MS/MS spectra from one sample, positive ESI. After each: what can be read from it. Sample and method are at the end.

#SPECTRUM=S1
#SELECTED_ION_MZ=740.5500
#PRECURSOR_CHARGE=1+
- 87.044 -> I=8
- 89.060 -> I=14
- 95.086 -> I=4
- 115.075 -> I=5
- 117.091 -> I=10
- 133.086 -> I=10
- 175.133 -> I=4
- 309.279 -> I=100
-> Likely formula C38H74O12 ([M+NH4]+, ion C38H78NO12+). Likely class: Fatty Acyls. tR 11.4 min.
Structure candidates for C38H74O12 [M+NH4]+, most likely first: CCCCCCCCC=CCCCCCCCC(=O)OCCOCCOCCOCCOCCOCCOCCOCCOCCOCCO (in silico) 0.22; not listed 0.78
Peak formulas, by exact mass: 309.279: C20H37O2+; 175.133: C9H19O3+; 133.086: C6H13O3+; 117.091: C6H13O2+; 115.075: C6H11O2+; 89.060: C4H9O2+; 87.044: C4H7O2+

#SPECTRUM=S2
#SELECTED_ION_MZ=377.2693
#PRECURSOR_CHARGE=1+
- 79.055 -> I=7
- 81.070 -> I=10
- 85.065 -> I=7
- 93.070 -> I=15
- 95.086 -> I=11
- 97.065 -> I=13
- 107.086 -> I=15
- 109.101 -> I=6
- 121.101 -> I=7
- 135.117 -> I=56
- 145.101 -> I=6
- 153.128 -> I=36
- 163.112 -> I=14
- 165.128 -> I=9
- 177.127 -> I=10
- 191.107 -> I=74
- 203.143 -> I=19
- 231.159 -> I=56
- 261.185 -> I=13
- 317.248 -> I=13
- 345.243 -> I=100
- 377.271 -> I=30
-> Composition C23H37O4+; not identified further. tR 11.4 min.
Peak formulas, by exact mass: 377.271: C23H37O4+ precursor; 345.243: C22H33O3+; 317.248: C21H33O2+; 261.185: C17H25O2+; 231.159: C12H23O4+; 203.143: C14H19O+; 191.107: C12H15O2+; 177.127: C12H17O+; 165.128: C11H17O+; 163.112: C11H15O+; 153.128: C10H17O+; 145.101: C11H13+; 135.117: C10H15+; 121.101: C9H13+; 109.101: C8H13+; 107.086: C8H11+; 97.065: C6H9O+; 95.086: C7H11+; 93.070: C7H9+; 85.065: C5H9O+; 81.070: C6H9+; 79.055: C6H7+

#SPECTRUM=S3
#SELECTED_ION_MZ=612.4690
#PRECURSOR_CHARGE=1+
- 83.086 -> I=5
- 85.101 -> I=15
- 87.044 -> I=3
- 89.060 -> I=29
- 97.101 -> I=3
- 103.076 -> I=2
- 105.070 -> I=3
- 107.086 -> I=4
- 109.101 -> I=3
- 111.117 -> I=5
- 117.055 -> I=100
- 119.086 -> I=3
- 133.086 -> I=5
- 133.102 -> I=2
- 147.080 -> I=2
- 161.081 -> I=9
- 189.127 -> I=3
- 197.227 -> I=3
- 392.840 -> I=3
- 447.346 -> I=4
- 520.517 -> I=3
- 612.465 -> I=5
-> Likely formula C31H62O10 ([M+NH4]+, ion C31H66NO10+). Likely class: Carboxylic acids and derivatives. tR 11.5 min.
Structure candidates for C31H62O10 [M+NH4]+, most likely first: CCCCCCCCCCCCCCOCCOCCOCCOCCOCCOCCOCCOCC(=O)OC (in silico) 0.20; not listed 0.80
Peak formulas, by exact mass: 612.465: C31H66NO10+ precursor; 161.081: C7H13O4+; 133.086: C6H13O3+; 117.055: C5H9O3+; 111.117: C8H15+; 89.060: C4H9O2+; 85.101: C6H13+; 83.086: C6H11+

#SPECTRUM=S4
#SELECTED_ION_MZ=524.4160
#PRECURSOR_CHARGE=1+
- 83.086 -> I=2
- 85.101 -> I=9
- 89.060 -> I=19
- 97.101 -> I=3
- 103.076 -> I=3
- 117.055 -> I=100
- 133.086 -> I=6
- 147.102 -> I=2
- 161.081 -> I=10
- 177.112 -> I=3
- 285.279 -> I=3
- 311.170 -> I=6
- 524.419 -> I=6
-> Likely formula C27H54O8 ([M+NH4]+, ion C27H58NO8+). Likely class: Carboxylic acids and derivatives. tR 11.5 min.
Structure candidates for C27H54O8 [M+NH4]+, most likely first: CCCCCCCCCCCCCCOCCOCCOCCOCCOCCOCC(=O)OC (in silico) 0.21; not listed 0.79
Peak formulas, by exact mass: 524.419: C27H58NO8+ precursor; 311.170: C13H27O8+; 161.081: C7H13O4+; 117.055: C5H9O3+; 85.101: C6H13+

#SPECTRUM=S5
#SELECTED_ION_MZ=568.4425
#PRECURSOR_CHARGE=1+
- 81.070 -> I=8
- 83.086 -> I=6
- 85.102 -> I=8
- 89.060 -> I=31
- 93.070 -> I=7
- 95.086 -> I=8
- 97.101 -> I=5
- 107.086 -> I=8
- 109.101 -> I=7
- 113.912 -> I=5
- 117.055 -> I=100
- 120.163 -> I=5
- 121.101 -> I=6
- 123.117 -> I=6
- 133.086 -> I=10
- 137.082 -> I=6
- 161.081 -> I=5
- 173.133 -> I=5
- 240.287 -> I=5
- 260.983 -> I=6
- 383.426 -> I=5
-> Likely formula C29H58O9 ([M+NH4]+, ion C29H62NO9+). Likely class: Carboxylic acids and derivatives. tR 11.5 min.
Structure candidates for C29H58O9 [M+NH4]+, most likely first: CCCCCCCCCCCCCCOCCOCCOCCOCCOCCOCCOCC(=O)OC (in silico) 0.21; not listed 0.79
Peak formulas, by exact mass: 383.426: C26H55O+; 173.133: C13H17+; 161.081: C7H13O4+; 133.086: C6H13O3+; 123.117: C9H15+; 121.101: C9H13+; 117.055: C5H9O3+; 109.101: C8H13+; 107.086: C8H11+; 97.101: C7H13+; 95.086: C7H11+; 93.070: C7H9+; 89.060: C4H9O2+; 85.102: C6H13+; 83.086: C6H11+; 81.070: C6H9+

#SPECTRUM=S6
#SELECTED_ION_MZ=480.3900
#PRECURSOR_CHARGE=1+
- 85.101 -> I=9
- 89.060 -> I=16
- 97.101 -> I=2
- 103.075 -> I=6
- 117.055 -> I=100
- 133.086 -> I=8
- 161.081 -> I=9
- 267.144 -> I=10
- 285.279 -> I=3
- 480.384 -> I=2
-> Likely formula C25H50O7 ([M+NH4]+, ion C25H54NO7+). Likely class: Carboxylic acids and derivatives. tR 11.5 min.
Structure candidates for C25H50O7 [M+NH4]+, most likely first: CCCCCCCCCCCCCCOCCOCCOCCOCCOCC(=O)OC (in silico) 0.22; not listed 0.78
Peak formulas, by exact mass: 480.384: C25H54NO7+ precursor; 267.144: C11H23O7+; 161.081: C7H13O4+; 117.055: C5H9O3+; 103.075: C5H11O2+; 85.101: C6H13+

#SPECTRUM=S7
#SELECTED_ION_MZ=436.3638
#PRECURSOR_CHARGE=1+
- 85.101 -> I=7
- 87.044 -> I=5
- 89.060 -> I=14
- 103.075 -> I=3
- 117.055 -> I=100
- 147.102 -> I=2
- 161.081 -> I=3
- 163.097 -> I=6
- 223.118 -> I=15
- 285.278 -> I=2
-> Likely formula C23H46O6 ([M+NH4]+, ion C23H50NO6+). tR 11.5 min.
Structure candidates for C23H46O6 [M+NH4]+, most likely first: CCCCCCCCCCCCCCOCCOCCOCCOCC(=O)OC (in silico) 0.20; not listed 0.80
Peak formulas, by exact mass: 223.118: C9H19O6+; 163.097: C7H15O4+; 117.055: C5H9O3+; 87.044: C4H7O2+; 85.101: C6H13+

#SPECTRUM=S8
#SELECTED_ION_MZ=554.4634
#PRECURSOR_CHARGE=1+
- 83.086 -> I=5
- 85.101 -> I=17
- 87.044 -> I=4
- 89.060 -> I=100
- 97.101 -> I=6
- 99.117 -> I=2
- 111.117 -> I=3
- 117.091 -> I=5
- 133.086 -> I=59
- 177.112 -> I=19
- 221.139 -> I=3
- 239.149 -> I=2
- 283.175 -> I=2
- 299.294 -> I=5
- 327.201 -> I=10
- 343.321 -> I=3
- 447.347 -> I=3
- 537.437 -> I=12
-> Level 3: related to the [M+NH4]+ ion of Polidocanol, CCCCCCCCCCCCOCCOCCOCCOCCOCCOCCOCCOCCOCCO, with -CH2O2 (-46.0055 Da). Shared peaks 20, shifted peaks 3. That gives C29H60O8 ([M+NH4]+). The formula is firmer than the structure. tR 11.5 min.
Peak formulas, by exact mass: 537.437: C29H61O8+; 327.201: C14H31O8+; 283.175: C12H27O7+; 239.149: C10H23O6+; 117.091: C6H13O2+; 111.117: C8H15+; 99.117: C7H15+; 97.101: C7H13+; 87.044: C4H7O2+; 85.101: C6H13+; 83.086: C6H11+

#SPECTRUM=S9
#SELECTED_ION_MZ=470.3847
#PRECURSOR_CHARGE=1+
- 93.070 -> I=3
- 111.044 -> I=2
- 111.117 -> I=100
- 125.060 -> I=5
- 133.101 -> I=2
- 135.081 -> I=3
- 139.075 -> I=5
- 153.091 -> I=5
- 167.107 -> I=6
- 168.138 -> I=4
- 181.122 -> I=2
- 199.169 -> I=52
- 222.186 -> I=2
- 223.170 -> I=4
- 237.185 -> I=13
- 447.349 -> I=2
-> Composition C27H52NO5+; not identified further. tR 11.7 min.
Peak formulas, by exact mass: 237.185: C15H25O2+; 223.170: C14H23O2+; 199.169: C12H23O2+; 168.138: C10H18NO+; 167.107: C10H15O2+; 153.091: C9H13O2+; 139.075: C8H11O2+; 125.060: C7H9O2+; 111.117: C8H15+

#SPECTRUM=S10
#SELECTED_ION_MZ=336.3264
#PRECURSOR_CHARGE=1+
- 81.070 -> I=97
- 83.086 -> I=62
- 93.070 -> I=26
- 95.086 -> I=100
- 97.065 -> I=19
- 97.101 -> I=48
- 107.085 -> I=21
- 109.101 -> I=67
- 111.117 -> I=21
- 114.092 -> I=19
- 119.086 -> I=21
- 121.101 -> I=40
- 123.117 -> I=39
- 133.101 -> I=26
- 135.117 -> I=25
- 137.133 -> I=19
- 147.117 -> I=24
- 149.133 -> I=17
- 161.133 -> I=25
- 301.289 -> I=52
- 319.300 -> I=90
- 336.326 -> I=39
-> Likely formula C22H41NO ([M+H]+, ion C22H42NO+). tR 11.8 min.
Peak formulas, by exact mass: 336.326: C22H42NO+ precursor; 319.300: C22H39O+; 301.289: C22H37+; 161.133: C12H17+; 149.133: C11H17+; 147.117: C11H15+; 137.133: C10H17+; 135.117: C10H15+; 133.101: C10H13+; 123.117: C9H15+; 121.101: C9H13+; 119.086: C9H11+; 114.092: C6H12NO+; 111.117: C8H15+; 109.101: C8H13+; 107.085: C8H11+; 97.101: C7H13+; 97.065: C6H9O+; 95.086: C7H11+; 93.070: C7H9+; 83.086: C6H11+; 81.070: C6H9+

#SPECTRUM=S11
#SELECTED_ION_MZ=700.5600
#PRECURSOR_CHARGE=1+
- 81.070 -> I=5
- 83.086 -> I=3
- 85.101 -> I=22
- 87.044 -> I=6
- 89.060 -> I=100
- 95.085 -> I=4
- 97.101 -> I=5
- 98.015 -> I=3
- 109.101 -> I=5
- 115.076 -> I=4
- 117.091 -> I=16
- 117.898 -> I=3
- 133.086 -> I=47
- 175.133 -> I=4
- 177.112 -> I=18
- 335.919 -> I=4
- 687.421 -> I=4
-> Likely formula C36H74O11 ([M+NH4]+, ion C36H78NO11+). Likely class: Organooxygen compounds. tR 11.8 min.
Structure candidates for C36H74O11 [M+NH4]+, most likely first: CCCCCCCCCCCCCCCCOCCOCCOCCOCCOCCOCCOCCOCCOCCOCCO 0.50; not listed 0.50
Peak formulas, by exact mass: 177.112: C8H17O4+; 175.133: C9H19O3+; 133.086: C6H13O3+; 117.091: C6H13O2+; 109.101: C8H13+; 97.101: C7H13+; 95.085: C7H11+; 89.060: C4H9O2+; 87.044: C4H7O2+; 85.101: C6H13+; 81.070: C6H9+

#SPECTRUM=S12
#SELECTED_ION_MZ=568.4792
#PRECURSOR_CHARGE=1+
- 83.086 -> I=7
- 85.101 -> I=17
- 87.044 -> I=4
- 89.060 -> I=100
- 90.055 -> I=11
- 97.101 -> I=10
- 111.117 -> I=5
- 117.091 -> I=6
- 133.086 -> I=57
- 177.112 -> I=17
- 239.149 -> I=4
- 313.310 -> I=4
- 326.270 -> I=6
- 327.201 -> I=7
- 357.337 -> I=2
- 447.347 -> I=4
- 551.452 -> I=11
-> Composition C30H66NO8+; not identified further. Likely class: Organooxygen compounds. tR 11.8 min.
Peak formulas, by exact mass: 551.452: C30H63O8+; 327.201: C14H31O8+; 117.091: C6H13O2+; 111.117: C8H15+; 97.101: C7H13+; 85.101: C6H13+; 83.086: C6H11+

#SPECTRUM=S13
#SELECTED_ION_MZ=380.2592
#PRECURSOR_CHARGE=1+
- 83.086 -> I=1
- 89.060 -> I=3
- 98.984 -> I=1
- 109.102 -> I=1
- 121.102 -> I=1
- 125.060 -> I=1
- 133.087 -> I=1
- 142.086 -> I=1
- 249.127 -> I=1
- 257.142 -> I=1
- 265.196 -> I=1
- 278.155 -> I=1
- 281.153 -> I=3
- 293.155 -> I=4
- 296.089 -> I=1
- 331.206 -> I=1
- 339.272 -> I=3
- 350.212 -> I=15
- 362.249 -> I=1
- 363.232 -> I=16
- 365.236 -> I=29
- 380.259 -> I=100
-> Best formula C25H33NO2 as [M+H]+; not identified further. tR 11.8 min.
Peak formulas, by exact mass: 380.259: C25H34NO2+ precursor; 365.236: C24H31NO2+•; 363.232: C25H31O2+; 350.212: C23H28NO2+; 331.206: C24H27O+; 293.155: C20H21O2+; 281.153: C19H21O2+; 278.155: C19H20NO+; 83.086: C6H11+

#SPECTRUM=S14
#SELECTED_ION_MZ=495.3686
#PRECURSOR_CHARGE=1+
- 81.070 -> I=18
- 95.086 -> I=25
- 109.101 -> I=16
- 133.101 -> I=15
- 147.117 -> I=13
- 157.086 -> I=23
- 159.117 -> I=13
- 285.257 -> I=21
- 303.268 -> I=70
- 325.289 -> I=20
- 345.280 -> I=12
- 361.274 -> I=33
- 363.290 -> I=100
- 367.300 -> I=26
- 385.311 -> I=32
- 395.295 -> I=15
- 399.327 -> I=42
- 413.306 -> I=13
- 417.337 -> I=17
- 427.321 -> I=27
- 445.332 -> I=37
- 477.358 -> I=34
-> Likely formula C29H50O6 ([M+H]+, ion C29H51O6+). tR 11.9 min.
Peak formulas, by exact mass: 477.358: C29H49O5+; 445.332: C28H45O4+; 427.321: C28H43O3+; 417.337: C27H45O3+; 413.306: C27H41O3+; 399.327: C27H43O2+; 395.295: C27H39O2+; 385.311: C26H41O2+; 367.300: C26H39O+; 363.290: C23H39O3+; 361.274: C23H37O3+; 345.280: C23H37O2+; 303.268: C21H35O+; 285.257: C21H33+; 159.117: C12H15+; 157.086: C8H13O3+; 147.117: C11H15+; 133.101: C10H13+; 109.101: C8H13+; 95.086: C7H11+; 81.070: C6H9+

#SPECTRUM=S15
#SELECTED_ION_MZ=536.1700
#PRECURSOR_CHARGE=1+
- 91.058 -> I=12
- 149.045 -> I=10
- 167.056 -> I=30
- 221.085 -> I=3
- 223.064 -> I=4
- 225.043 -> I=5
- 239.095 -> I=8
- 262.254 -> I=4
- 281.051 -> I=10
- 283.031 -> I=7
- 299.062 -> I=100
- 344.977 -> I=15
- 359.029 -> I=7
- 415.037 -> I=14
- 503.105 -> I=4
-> No annotation. tR 12.1 min.

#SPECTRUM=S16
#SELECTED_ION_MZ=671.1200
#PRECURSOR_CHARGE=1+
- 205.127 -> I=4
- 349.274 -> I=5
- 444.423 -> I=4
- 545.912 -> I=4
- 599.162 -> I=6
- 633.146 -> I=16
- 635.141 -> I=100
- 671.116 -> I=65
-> Unknown. tR 12.3 min.

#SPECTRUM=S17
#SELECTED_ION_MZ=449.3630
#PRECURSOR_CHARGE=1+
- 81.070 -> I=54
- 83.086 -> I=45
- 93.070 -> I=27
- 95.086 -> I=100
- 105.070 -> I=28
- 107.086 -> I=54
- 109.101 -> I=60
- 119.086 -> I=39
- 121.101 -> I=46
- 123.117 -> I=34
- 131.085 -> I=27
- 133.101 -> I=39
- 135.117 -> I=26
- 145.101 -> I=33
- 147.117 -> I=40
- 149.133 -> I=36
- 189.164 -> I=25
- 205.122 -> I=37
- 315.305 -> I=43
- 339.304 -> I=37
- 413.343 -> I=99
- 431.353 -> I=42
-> Composition C28H49O4+; not identified further. tR 12.3 min.
Peak formulas, by exact mass: 431.353: C28H47O3+; 413.343: C28H45O2+; 339.304: C25H39+; 315.305: C23H39+; 205.122: C13H17O2+; 189.164: C14H21+; 149.133: C11H17+; 147.117: C11H15+; 145.101: C11H13+; 135.117: C10H15+; 133.101: C10H13+; 131.085: C10H11+; 123.117: C9H15+; 121.101: C9H13+; 119.086: C9H11+; 109.101: C8H13+; 107.086: C8H11+; 105.070: C8H9+; 95.086: C7H11+; 93.070: C7H9+; 83.086: C6H11+; 81.070: C6H9+

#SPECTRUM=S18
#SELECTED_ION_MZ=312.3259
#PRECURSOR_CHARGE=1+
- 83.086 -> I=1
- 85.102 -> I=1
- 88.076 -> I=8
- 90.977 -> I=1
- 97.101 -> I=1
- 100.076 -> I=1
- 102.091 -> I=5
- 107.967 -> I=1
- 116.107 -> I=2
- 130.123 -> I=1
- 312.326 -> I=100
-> Likely formula C20H41NO ([M+H]+, ion C20H42NO+). tR 12.4 min.
Structure candidates for C20H41NO [M+H]+, most likely first: Icosanamide, CCCCCCCCCCCCCCCCCCCC(N)=O 0.22; N-octadecylacetamide, CCCCCCCCCCCCCCCCCCNC(C)=O 0.04; not listed 0.74
Peak formulas, by exact mass: 312.326: C20H42NO+ precursor; 130.123: C7H16NO+; 116.107: C6H14NO+; 102.091: C5H12NO+; 100.076: C5H10NO+; 97.101: C7H13+; 88.076: C4H10NO+; 85.102: C6H13+; 83.086: C6H11+

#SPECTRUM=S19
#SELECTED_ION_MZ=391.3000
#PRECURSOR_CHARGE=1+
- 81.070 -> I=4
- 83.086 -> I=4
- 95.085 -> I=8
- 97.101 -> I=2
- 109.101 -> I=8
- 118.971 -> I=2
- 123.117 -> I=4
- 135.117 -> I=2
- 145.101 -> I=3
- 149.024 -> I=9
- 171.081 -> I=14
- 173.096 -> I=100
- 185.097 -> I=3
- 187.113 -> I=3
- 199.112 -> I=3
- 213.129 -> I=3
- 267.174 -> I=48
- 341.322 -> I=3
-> Composition C28H39O+; not identified further. tR 12.6 min.
Peak formulas, by exact mass: 267.174: C19H23O+; 173.096: C12H13O+; 171.081: C12H11O+; 109.101: C8H13+; 95.085: C7H11+

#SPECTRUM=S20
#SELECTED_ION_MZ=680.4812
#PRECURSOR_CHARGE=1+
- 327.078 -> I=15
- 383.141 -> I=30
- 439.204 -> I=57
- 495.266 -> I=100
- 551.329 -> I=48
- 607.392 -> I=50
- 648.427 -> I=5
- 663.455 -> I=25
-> Tris(2,4-di-tert-butylphenyl)phosphate, CC(C)(C)c1ccc(OP(=O)(Oc2ccc(C(C)(C)C)cc2C(C)(C)C)Oc2ccc(C(C)(C)C)cc2C(C)(C)C)c(C(C)(C)C)c1 or a close isomer (C42H63O4P, [M+NH4]+). Likely class: Organic phosphoric acids and derivatives. tR 13.0 min.
Structure candidates for C42H63O4P [M+NH4]+, most likely first: Tris(2,4-di-tert-butylphenyl)phosphate, CC(C)(C)c1ccc(OP(=O)(Oc2ccc(C(C)(C)C)cc2C(C)(C)C)Oc2ccc(C(C)(C)C)cc2C(C)(C)C)c(C(C)(C)C)c1 0.42; not listed 0.58
Peak formulas, by exact mass: 663.455: C42H64O4P+; 607.392: C38H56O4P+; 551.329: C34H48O4P+; 495.266: C30H40O4P+; 439.204: C26H32O4P+; 383.141: C22H24O4P+; 327.078: C18H16O4P+

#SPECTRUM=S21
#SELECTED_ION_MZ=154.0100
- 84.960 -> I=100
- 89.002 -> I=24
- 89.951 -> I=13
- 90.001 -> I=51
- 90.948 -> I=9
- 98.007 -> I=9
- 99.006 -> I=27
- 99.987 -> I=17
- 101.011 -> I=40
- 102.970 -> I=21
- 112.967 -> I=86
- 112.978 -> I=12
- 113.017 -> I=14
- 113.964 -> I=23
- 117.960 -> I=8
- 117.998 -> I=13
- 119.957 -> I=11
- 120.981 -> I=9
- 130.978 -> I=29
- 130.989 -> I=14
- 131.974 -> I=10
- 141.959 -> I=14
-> No annotation. tR 13.1 min.

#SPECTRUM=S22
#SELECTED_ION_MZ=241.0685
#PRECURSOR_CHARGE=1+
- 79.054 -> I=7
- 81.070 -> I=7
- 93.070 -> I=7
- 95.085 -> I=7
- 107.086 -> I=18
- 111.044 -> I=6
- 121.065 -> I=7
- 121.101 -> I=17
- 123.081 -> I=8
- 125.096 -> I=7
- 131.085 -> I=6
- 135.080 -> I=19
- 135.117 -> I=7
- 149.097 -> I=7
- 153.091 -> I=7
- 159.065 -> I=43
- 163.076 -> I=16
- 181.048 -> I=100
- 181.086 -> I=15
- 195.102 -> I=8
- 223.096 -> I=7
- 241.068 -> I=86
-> Composition C9H14NaO6+; not identified further. tR 14.7 min.
Structure candidates for C9H14O6 [M+Na]+, most likely first: triacetin, CC(=O)OCC(COC(C)=O)OC(C)=O 0.24; not listed 0.76
Peak formulas, by exact mass: 241.068: C9H14NaO6+ precursor; 181.048: C7H10NaO4+; 159.065: C7H11O4+; 123.081: C8H11O+; 121.065: C8H9O+; 111.044: C6H7O2+; 95.085: C7H11+; 93.070: C7H9+; 81.070: C6H9+; 79.054: C6H7+

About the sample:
Source given for the study: Coral reef
Material: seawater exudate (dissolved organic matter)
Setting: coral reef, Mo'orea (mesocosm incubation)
Project: IIN - Coral Reef Metabolites Moorea
